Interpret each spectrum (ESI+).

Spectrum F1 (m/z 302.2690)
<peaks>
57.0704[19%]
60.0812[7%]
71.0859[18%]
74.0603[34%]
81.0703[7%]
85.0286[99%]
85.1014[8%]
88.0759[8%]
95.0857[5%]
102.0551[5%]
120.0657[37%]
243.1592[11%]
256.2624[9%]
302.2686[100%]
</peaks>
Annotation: Best ion formula, uncertain: C17H36NO3+. Observed at 4.5 min.
Peak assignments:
- 302.2686 C17H36NO3+ precursor
- 256.2624 C16H34NO+ loss of CH2O2
- 120.0657 C4H10NO3+
- 102.0551 C4H8NO2+
- 95.0857 C7H11+
- 88.0759 C4H10NO+
- 85.1014 C6H13+
- 85.0286 C4H5O2+
- 81.0703 C6H9+
- 74.0603 C3H8NO+
- 71.0859 C5H11+
- 60.0812 C3H10N+
- 57.0704 C4H9+

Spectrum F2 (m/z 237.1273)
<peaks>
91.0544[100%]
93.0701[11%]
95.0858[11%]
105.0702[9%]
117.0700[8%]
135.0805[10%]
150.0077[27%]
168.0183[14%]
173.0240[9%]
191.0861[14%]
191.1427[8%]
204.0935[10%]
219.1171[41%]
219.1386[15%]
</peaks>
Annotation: Ion formula C17H17O+; adduct and structure open. Observed at 4.5 min.
Peak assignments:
- 219.1171 C17H15+ loss of H2O
- 204.0935 C16H12+•
- 191.0861 C15H11+ loss of C2H6O
- 135.0805 C9H11O+
- 117.0700 C9H9+
- 105.0702 C8H9+
- 95.0858 C7H11+
- 93.0701 C7H9+
- 91.0544 C7H7+

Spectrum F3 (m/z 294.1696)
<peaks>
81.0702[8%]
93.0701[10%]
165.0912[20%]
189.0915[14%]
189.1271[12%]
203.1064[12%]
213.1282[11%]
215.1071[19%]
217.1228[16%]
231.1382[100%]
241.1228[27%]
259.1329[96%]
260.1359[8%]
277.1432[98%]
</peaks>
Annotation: Likely formula C16H20O4 ([M+NH4]+, ion C16H24NO4+). Observed at 4.5 min.
Structure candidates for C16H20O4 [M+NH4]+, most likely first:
- CC1=C(C)C(=O)C(CCC2(C)CCC(=O)O2)=C(C)C1=O, p=24%
- CC(=CCC1=C(C)C(=O)C(C)=C(C)C1=O)CCC(=O)O, p=16%
- not listed, p=60%
Peak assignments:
- 277.1432 C16H21O4+ loss of NH3
- 259.1329 C16H19O3+ loss of H2O + NH3
- 241.1228 C16H17O2+ loss of 2 H2O + NH3
- 231.1382 C15H19O2+ loss of CH5NO2
- 217.1228 C14H17O2+ loss of C2H7NO2
- 215.1071 C14H15O2+ loss of C2H9NO2
- 213.1282 C15H17O+ loss of CH7NO3
- 203.1064 C13H15O2+ loss of C3H9NO2
- 189.1271 C13H17O+
- 189.0915 C12H13O2+
- 165.0912 C10H13O2+
- 93.0701 C7H9+
- 81.0702 C6H9+

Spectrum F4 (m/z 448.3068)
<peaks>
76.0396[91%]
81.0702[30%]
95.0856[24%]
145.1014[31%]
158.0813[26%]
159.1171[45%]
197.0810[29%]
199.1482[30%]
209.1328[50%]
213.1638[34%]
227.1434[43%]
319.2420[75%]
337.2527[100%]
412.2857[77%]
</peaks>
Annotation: C26H43NO6, seen as [M+H-H2O]+. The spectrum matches glycocholic acid, CC(CCC(=O)NCC(=O)O)C1CCC2C3C(O)CC4CC(O)CCC4(C)C3CC(O)C12C (MSI level 2). The spectrum does not separate it from glycohyocholic acid (CC(CCC(=O)NCC(=O)O)C1CCC2C3C(O)C(O)C4CC(O)CCC4(C)C3CCC12C). Observed at 4.5 min.
Peak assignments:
- 412.2857 C26H38NO3+ loss of 2 H2O
- 337.2527 C24H33O+
- 319.2420 C24H31+
- 227.1434 C16H19O+
- 213.1638 C16H21+
- 209.1328 C16H17+
- 199.1482 C15H19+
- 159.1171 C12H15+
- 158.0813 C7H12NO3+
- 145.1014 C11H13+
- 95.0856 C7H11+
- 81.0702 C6H9+
- 76.0396 C2H6NO2+

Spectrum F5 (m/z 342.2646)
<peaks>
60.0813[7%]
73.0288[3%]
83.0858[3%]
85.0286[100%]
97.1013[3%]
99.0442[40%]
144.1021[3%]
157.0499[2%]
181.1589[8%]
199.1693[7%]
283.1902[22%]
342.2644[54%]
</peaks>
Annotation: Lipid: CAR 12:1 (C19H35NO4, [M+H]+). Observed at 4.5 min.
Peak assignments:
- 342.2644 C19H36NO4+ precursor
- 283.1902 C16H27O4+ loss of C3H9N
- 199.1693 C12H23O2+
- 181.1589 C12H21O+
- 99.0442 C5H7O2+
- 85.0286 C4H5O2+
- 60.0813 C3H10N+

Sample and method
Organism or sample type: Homo sapiens
Instrument: Q Exactive
Clinical group: healthy
Extract: methanol
Material: urine
Method: C18 positive ESI, Q Exactive
Study: Amerindians UrbanizationGradient
